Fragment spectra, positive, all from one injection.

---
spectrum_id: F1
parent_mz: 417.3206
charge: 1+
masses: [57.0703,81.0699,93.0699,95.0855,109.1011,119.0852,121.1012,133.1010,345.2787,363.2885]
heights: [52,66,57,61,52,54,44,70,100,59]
Best ion formula, uncertain: C23H45O6+. RT 3.0 min.
Assigned peaks: 57.0703: C4H9+; 81.0699: C6H9+; 93.0699: C7H9+; 95.0855: C7H11+; 109.1011: C8H13+; 119.0852: C9H11+; 121.1012: C9H13+; 133.1010: C10H13+; 345.2787: C23H37O2+ (H8O4 lost); 363.2885: C23H39O3+ (3 H2O lost)

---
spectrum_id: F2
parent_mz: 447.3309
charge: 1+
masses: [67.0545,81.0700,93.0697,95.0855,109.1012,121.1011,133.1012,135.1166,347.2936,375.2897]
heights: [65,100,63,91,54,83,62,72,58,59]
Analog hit: 13,14-dihydro Prostaglandin F1-alpha | CCCCCC(O)CCC1C(O)CC(O)C1CCCCCCC(=O)O | [M+H]+ | delta +88.0524 | +C4H8O2. So [M+H]+ of C24H46O7. The scaffold is a hypothesis. RT 3.0 min.
Assigned peaks: 67.0545: C5H7+; 81.0700: C6H9+; 93.0697: C7H9+; 95.0855: C7H11+; 109.1012: C8H13+; 121.1011: C9H13+; 133.1012: C10H13+; 135.1166: C10H15+; 375.2897: C24H39O3+ (H8O4 lost)

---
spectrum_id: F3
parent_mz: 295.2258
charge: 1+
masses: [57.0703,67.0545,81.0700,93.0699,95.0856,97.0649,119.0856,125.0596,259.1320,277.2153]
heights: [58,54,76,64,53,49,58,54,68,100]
Composition C18H31O3+; not identified further. RT 2.9 min.
Assigned peaks: 57.0703: C4H9+; 67.0545: C5H7+; 81.0700: C6H9+; 93.0699: C7H9+; 95.0856: C7H11+; 97.0649: C6H9O+; 119.0856: C9H11+; 125.0596: C7H9O2+; 277.2153: C18H29O2+ (H2O lost)

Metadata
Source given for the study: environmental samples
Instrument: Q Exactive
Preparation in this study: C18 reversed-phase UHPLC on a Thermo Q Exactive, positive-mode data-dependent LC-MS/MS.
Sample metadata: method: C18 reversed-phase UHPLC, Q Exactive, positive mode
Study: EMP 500 Metabolomics
MassIVE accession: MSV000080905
